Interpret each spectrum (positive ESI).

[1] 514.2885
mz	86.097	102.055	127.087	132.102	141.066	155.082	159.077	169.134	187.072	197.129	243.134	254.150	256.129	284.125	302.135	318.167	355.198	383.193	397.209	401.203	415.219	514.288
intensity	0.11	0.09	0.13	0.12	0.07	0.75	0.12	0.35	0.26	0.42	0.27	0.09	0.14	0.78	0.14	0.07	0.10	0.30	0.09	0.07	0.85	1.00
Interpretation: Likely formula C23H39N5O8 ([M+H]+, ion C23H40N5O8+). Observed at 2.0 min.
Assigned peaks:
  514.288: C23H40N5O8+ precursor
  415.219: C18H31N4O7+
  401.203: C17H29N4O7+
  397.209: C18H29N4O6+
  383.193: C17H27N4O6+
  355.198: C16H27N4O5+
  318.167: C13H24N3O6+
  302.135: C12H20N3O6+
  284.125: C12H18N3O5+
  256.129: C11H18N3O4+
  254.150: C12H20N3O3+
  243.134: C11H19N2O4+
  197.129: C10H17N2O2+
  187.072: C7H11N2O4+
  169.134: C9H17N2O+
  159.077: C6H11N2O3+
  155.082: C7H11N2O2+
  141.066: C6H9N2O2+
  132.102: C6H14NO2+
  127.087: C6H11N2O+
  102.055: C4H8NO2+
  86.097: C5H12N+

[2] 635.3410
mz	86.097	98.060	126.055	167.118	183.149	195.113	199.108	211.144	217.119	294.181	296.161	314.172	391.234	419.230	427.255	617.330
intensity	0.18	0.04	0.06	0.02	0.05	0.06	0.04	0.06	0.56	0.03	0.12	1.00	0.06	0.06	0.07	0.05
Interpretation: Likely formula C30H46N6O9 ([M+H]+, ion C30H47N6O9+). Observed at 2.2 min.
Assigned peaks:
  617.330: C30H45N6O8+
  427.255: C20H35N4O6+
  314.172: C14H24N3O5+
  296.161: C14H22N3O4+
  217.119: C9H17N2O4+
  211.144: C11H19N2O2+
  199.108: C9H15N2O3+
  195.113: C10H15N2O2+
  183.149: C10H19N2O+
  126.055: C6H8NO2+
  98.060: C5H8NO+
  86.097: C5H12N+
Structure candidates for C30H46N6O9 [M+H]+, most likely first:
  CC(C)CC(NC(=O)C1CCCN1C(=O)C1CCC(=O)N1)C(=O)N1CCCC1C(=O)N1CCCC1C(=O)NC(C(=O)O)C(C)O (in silico) (13%)
  CCC(C)C(NC(=O)C1CCCN1C(=O)C1CCC(=O)N1)C(=O)N1CCCC1C(=O)N1CCCC1C(=O)NC(C(=O)O)C(C)O (in silico) (3%)
  not listed (84%)

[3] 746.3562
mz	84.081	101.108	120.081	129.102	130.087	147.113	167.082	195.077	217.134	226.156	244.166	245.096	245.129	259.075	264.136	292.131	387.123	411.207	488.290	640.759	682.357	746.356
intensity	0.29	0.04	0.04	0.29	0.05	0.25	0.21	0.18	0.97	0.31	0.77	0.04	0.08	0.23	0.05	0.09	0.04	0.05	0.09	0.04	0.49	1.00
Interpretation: Likely formula C35H51N7O9S ([M+H]+, ion C35H52N7O9S+). Observed at 2.1 min.
Assigned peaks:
  746.356: C35H52N7O9S+ precursor
  245.129: C14H17N2O2+
  244.166: C11H22N3O3+
  226.156: C11H20N3O2+
  217.134: C13H17N2O+
  195.077: C9H11N2O3+
  167.082: C8H11N2O2+
  147.113: C6H15N2O2+
  130.087: C6H12NO2+
  129.102: C6H13N2O+
  120.081: C8H10N+
  101.108: C5H13N2+
  84.081: C5H10N+
Structure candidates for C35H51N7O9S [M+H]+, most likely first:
  CS(=O)CCC(NC(=O)C1CCC(=O)N1)C(=O)N1CCCC1C(=O)NC(Cc1ccccc1)C(=O)N1CCCC1C(=O)NC(CCCCN)C(=O)O (in silico) (21%)
  not listed (79%)

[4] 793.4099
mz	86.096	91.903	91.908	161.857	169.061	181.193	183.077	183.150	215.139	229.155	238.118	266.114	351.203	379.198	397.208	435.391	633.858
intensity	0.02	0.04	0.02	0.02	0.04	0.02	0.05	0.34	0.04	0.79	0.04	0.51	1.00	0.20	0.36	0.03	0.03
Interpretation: Composition C36H57N8O12+; not identified further. Class: Polypeptides. Observed at 2.1 min.
Assigned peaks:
  238.118: C11H16N3O3+
  229.155: C11H21N2O3+
  183.150: C10H19N2O+
  183.077: C8H11N2O3+
  169.061: C7H9N2O3+
Structure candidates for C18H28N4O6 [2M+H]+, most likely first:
  CCC(C)C(NC(=O)C1CCCN1C(=O)CNC(=O)C1CCC(=O)N1)C(=O)O (in silico) (19%)
  CC(C)CC(NC(=O)C1CCCN1C(=O)CNC(=O)C1CCC(=O)N1)C(=O)O (in silico) (3%)
  not listed (78%)

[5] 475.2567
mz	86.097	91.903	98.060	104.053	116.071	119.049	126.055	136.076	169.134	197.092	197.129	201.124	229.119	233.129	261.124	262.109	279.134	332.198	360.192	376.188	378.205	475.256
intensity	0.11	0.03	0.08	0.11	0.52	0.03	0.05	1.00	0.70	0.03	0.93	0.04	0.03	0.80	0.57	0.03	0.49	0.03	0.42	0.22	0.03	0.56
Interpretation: Likely formula C24H34N4O6 ([M+H]+, ion C24H35N4O6+). Observed at 2.0 min.
Assigned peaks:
  475.256: C24H35N4O6+ precursor
  376.188: C19H26N3O5+
  360.192: C19H26N3O4+
  279.134: C14H19N2O4+
  261.124: C14H17N2O3+
  233.129: C13H17N2O2+
  197.129: C10H17N2O2+
  169.134: C9H17N2O+
  136.076: C8H10NO+
  126.055: C6H8NO2+
  116.071: C5H10NO2+
  98.060: C5H8NO+
  86.097: C5H12N+
Structure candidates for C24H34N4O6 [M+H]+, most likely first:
  CC(C)C(N)C(=O)N1CCCC1C(=O)NC(Cc1ccc(O)cc1)C(=O)N1CCCC1C(=O)O (in silico) (23%)
  not listed (77%)

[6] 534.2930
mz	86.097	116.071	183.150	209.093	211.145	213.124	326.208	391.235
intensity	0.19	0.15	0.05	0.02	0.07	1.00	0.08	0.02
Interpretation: Likely formula C26H39N5O7 ([M+H]+, ion C26H40N5O7+). Observed at 2.2 min.
Assigned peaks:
  326.208: C16H28N3O4+
  213.124: C10H17N2O3+
  211.145: C11H19N2O2+
  183.150: C10H19N2O+
  116.071: C5H10NO2+
  86.097: C5H12N+

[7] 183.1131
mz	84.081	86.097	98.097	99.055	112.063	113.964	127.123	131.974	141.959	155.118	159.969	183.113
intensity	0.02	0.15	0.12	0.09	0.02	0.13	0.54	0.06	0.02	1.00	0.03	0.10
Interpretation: Composition C9H15N2O2+; not identified further. Class: Carboxylic acids and derivatives. Possibly formed in the source. Observed at 2.0 min.
Assigned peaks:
  183.113: C9H15N2O2+ precursor
  155.118: C8H15N2O+
  127.123: C7H15N2+
  99.055: C4H7N2O+
  98.097: C6H12N+
  86.097: C5H12N+

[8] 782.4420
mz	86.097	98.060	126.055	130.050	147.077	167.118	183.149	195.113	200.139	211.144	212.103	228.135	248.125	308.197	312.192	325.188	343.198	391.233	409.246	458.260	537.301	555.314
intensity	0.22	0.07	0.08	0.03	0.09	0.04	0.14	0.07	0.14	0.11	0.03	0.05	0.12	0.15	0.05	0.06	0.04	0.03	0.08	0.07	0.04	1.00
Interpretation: Likely formula C35H59N9O11 ([M+H]+, ion C35H60N9O11+). Class: Polypeptides. Observed at 2.2 min.
Assigned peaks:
  308.197: C16H26N3O3+
  228.135: C10H18N3O3+
  211.144: C11H19N2O2+
  200.139: C9H18N3O2+
  195.113: C10H15N2O2+
  183.149: C10H19N2O+
  147.077: C5H11N2O3+
  126.055: C6H8NO2+
  98.060: C5H8NO+
  86.097: C5H12N+
Structure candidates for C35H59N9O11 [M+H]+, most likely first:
  CCC(C)C(NC(=O)C(N)CC(N)=O)C(=O)N1CCCC1C(=O)N1CCCC1C(=O)NC(CC(C)C)C(=O)NC(C(=O)NC(CCC(N)=O)C(=O)O)C(C)O (43%)
  not listed (57%)

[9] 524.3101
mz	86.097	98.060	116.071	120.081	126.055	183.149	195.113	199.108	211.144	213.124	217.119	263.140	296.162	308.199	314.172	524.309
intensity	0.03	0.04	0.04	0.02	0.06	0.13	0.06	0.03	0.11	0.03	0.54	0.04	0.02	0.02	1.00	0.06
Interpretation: Likely formula C25H41N5O7 ([M+H]+, ion C25H42N5O7+). Class: Polypeptides. Observed at 2.0 min.
Assigned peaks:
  524.309: C25H42N5O7+ precursor
  314.172: C14H24N3O5+
  217.119: C9H17N2O4+
  211.144: C11H19N2O2+
  195.113: C10H15N2O2+
  183.149: C10H19N2O+
  126.055: C6H8NO2+
  116.071: C5H10NO2+
Structure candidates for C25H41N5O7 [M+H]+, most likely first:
  CCC(C)C(NC(=O)C1CCCN1)C(=O)N1CCCC1C(=O)N1CCCC1C(=O)NC(C(=O)O)C(C)O (in silico) (16%)
  CC(C)CC(NC(=O)C1CCCN1)C(=O)N1CCCC1C(=O)N1CCCC1C(=O)NC(C(=O)O)C(C)O (in silico) (8%)
  not listed (76%)

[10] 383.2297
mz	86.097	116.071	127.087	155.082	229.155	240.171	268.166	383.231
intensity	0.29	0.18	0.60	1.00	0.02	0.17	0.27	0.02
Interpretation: Likely formula C18H30N4O5 ([M+H]+, ion C18H31N4O5+). Class: Polypeptides. Observed at 2.0 min.
Assigned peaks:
  383.231: C18H31N4O5+ precursor
  268.166: C13H22N3O3+
  240.171: C12H22N3O2+
  155.082: C7H11N2O2+
  127.087: C6H11N2O+
  116.071: C5H10NO2+
  86.097: C5H12N+
Structure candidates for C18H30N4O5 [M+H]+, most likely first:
  CCC(C)C(NC(=O)C1CCCN1C(=O)CN)C(=O)N1CCCC1C(=O)O (18%)
  CC(C)CC(NC(=O)C1CCCN1C(=O)CN)C(=O)N1CCCC1C(=O)O (in silico) (8%)
  not listed (74%)

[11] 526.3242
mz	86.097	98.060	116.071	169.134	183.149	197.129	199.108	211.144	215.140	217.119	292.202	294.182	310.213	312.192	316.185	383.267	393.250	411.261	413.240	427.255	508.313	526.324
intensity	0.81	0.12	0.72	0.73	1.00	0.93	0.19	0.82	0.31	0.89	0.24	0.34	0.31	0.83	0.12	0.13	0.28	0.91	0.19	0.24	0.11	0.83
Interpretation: Likely formula C25H43N5O7 ([M+H]+, ion C25H44N5O7+). Observed at 2.1 min.
Assigned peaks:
  526.324: C25H44N5O7+ precursor
  508.313: C25H42N5O6+
  427.255: C20H35N4O6+
  413.240: C19H33N4O6+
  411.261: C20H35N4O5+
  393.250: C20H33N4O4+
  312.192: C15H26N3O4+
  310.213: C16H28N3O3+
  294.182: C15H24N3O3+
  292.202: C16H26N3O2+
  217.119: C9H17N2O4+
  215.140: C10H19N2O3+
  211.144: C11H19N2O2+
  199.108: C9H15N2O3+
  197.129: C10H17N2O2+
  183.149: C10H19N2O+
  169.134: C9H17N2O+
  116.071: C5H10NO2+
  98.060: C5H8NO+
  86.097: C5H12N+

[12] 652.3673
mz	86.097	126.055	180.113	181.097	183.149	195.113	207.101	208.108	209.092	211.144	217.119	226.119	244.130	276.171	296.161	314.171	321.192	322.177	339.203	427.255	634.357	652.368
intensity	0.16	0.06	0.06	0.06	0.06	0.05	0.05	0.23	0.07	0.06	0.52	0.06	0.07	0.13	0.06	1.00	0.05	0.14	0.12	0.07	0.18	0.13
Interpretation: Likely formula C30H49N7O9 ([M+H]+, ion C30H50N7O9+). Class: Polypeptides. Observed at 2.2 min.
Assigned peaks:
  652.368: C30H50N7O9+ precursor
  634.357: C30H48N7O8+
  427.255: C20H35N4O6+
  276.171: C15H22N3O2+
  226.119: C10H16N3O3+
  217.119: C9H17N2O4+
  211.144: C11H19N2O2+
  209.092: C10H13N2O3+
  208.108: C10H14N3O2+
  195.113: C10H15N2O2+
  183.149: C10H19N2O+
  181.097: C9H13N2O2+
  180.113: C9H14N3O+
  126.055: C6H8NO2+
  86.097: C5H12N+
Structure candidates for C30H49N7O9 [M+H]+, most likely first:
  CC(C)CC(NC(=O)C1CCCN1C(=O)C(N)CCC(N)=O)C(=O)N1CCCC1C(=O)N1CCCC1C(=O)NC(C(=O)O)C(C)O (in silico) (16%)
  not listed (84%)

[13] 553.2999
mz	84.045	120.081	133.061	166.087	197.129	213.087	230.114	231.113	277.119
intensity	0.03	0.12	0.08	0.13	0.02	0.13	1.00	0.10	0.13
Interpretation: Composition C25H41N6O8+; not identified further. This ion alone may not settle the call. Observed at 2.2 min.
Assigned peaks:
  231.113: C13H15N2O2+
  230.114: C9H16N3O4+
  213.087: C9H13N2O4+
  166.087: C9H12NO2+
  133.061: C4H9N2O3+
  120.081: C8H10N+

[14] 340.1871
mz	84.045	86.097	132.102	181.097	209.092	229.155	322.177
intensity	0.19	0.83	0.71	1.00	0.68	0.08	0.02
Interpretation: Likely formula C16H25N3O5 ([M+H]+, ion C16H26N3O5+). Observed at 2.1 min.
Assigned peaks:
  229.155: C11H21N2O3+
  209.092: C10H13N2O3+
  181.097: C9H13N2O2+
  132.102: C6H14NO2+
  86.097: C5H12N+
  84.045: C4H6NO+
Structure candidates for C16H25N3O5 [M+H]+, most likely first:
  CC(C)CC(NC(=O)C1CCCN1C(=O)C1CCC(=O)N1)C(=O)O (in silico) (8%)
  CCC(C)C(NC(=O)C1CCCN1C(=O)C1CCC(=O)N1)C(=O)O (in silico) (6%)
  not listed (86%)

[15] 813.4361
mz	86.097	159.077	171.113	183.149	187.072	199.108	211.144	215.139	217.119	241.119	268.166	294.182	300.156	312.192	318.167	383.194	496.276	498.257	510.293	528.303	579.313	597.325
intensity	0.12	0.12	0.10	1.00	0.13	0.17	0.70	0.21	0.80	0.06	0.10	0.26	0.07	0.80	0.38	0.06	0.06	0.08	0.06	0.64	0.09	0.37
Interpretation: Likely formula C36H60N8O13 ([M+H]+, ion C36H61N8O13+). Observed at 2.1 min.
Assigned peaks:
  294.182: C15H24N3O3+
  268.166: C13H22N3O3+
  215.139: C10H19N2O3+
  211.144: C11H19N2O2+
  199.108: C9H15N2O3+
  187.072: C7H11N2O4+
  183.149: C10H19N2O+
  171.113: C8H15N2O2+
  159.077: C6H11N2O3+
  86.097: C5H12N+

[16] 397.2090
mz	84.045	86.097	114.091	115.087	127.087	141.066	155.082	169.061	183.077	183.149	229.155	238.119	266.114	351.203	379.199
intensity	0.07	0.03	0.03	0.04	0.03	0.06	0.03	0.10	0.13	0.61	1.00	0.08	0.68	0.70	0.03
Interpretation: Likely formula C18H28N4O6 ([M+H]+, ion C18H29N4O6+). Class: Polypeptides. Observed at 2.0 min.
Assigned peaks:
  351.203: C17H27N4O4+
  266.114: C12H16N3O4+
  238.119: C11H16N3O3+
  229.155: C11H21N2O3+
  183.149: C10H19N2O+
  183.077: C8H11N2O3+
  169.061: C7H9N2O3+
  141.066: C6H9N2O2+
  84.045: C4H6NO+
Structure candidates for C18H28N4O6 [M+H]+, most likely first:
  CCC(C)C(NC(=O)C1CCCN1C(=O)CNC(=O)C1CCC(=O)N1)C(=O)O (in silico) (18%)
  CC(C)CC(NC(=O)C1CCCN1C(=O)CNC(=O)C1CCC(=O)N1)C(=O)O (in silico) (5%)
  not listed (77%)

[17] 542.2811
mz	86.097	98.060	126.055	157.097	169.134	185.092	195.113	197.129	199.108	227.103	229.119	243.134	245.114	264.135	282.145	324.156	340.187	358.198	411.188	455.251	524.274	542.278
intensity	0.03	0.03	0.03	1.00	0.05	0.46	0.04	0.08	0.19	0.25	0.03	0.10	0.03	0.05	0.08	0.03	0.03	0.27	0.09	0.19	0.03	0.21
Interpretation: Likely formula C24H39N5O9 ([M+H]+, ion C24H40N5O9+). Class: Polypeptides. Observed at 2.1 min.
Assigned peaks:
  542.278: C24H40N5O9+ precursor
  455.251: C21H35N4O7+
  411.188: C18H27N4O7+
  358.198: C16H28N3O6+
  282.145: C13H20N3O4+
  264.135: C13H18N3O3+
  243.134: C11H19N2O4+
  227.103: C10H15N2O4+
  199.108: C9H15N2O3+
  197.129: C10H17N2O2+
  195.113: C10H15N2O2+
  185.092: C8H13N2O3+
  169.134: C9H17N2O+
  157.097: C7H13N2O2+
Structure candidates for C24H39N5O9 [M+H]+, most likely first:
  CC(C)CC(NC(=O)C(CCC(=O)O)NC(=O)C1CCCN1C(=O)C1CCCN1C(=O)C(N)CO)C(=O)O (in silico) (12%)
  CCC(C)C(NC(=O)C(CCC(=O)O)NC(=O)C1CCCN1C(=O)C1CCCN1C(=O)C(N)CO)C(=O)O (in silico) (8%)
  not listed (80%)

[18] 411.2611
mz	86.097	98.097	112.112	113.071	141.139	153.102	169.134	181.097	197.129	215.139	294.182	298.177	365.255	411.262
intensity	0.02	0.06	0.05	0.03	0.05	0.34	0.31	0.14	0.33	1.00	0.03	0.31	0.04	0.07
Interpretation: Likely formula C20H34N4O5 ([M+H]+, ion C20H35N4O5+). Class: Polypeptides. Observed at 2.1 min.
Assigned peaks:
  411.262: C20H35N4O5+ precursor
  298.177: C14H24N3O4+
  215.139: C10H19N2O3+
  197.129: C10H17N2O2+
  181.097: C9H13N2O2+
  169.134: C9H17N2O+
  153.102: C8H13N2O+
  141.139: C8H17N2+
  112.112: C7H14N+
  98.097: C6H12N+

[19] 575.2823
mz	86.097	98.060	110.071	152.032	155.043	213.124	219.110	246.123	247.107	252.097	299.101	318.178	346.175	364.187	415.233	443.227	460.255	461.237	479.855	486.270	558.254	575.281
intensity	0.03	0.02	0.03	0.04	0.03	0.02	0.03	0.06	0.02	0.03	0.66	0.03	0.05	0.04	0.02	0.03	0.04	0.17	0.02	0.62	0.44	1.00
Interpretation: Likely formula C25H40N6O8 ([M+Na]+, ion C25H40N6NaO8+). Observed at 2.2 min.
Assigned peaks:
  575.281: C25H40N6NaO8+ precursor
  558.254: C25H37N5NaO8+
  346.175: C16H25N3NaO4+
  219.110: C10H16N2NaO2+
  155.043: C4H8N2NaO3+
  152.032: C5H7NNaO3+
  110.071: C5H8N3+
  86.097: C5H12N+

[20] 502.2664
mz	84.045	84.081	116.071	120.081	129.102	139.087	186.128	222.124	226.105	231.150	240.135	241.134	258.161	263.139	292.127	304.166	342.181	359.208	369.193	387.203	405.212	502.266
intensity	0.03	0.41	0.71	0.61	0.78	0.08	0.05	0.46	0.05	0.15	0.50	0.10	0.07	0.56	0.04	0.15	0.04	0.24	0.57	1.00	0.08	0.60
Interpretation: Likely formula C25H35N5O6 ([M+H]+, ion C25H36N5O6+). Observed at 2.2 min.
Assigned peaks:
  502.266: C25H36N5O6+ precursor
  405.212: C20H29N4O5+
  387.203: C20H27N4O4+
  369.193: C20H25N4O3+
  359.208: C19H27N4O3+
  304.166: C16H22N3O3+
  263.139: C14H19N2O3+
  258.161: C15H20N3O+
  241.134: C15H17N2O+
  240.135: C11H18N3O3+
  231.150: C14H19N2O+
  222.124: C11H16N3O2+
  186.128: C13H16N+
  139.087: C7H11N2O+
  129.102: C6H13N2O+
  120.081: C8H10N+
  116.071: C5H10NO2+
  84.081: C5H10N+
Structure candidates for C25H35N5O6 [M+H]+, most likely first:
  NCCCCC(NC(=O)C1CCC(=O)N1)C(=O)NC(Cc1ccccc1)C(=O)N1CCCC1C(=O)O (in silico) (20%)
  not listed (80%)

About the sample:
Organism: Bacillus subtilis
Instrument: Q Exactive
Data set: Bacillus-Fungus interaction IV
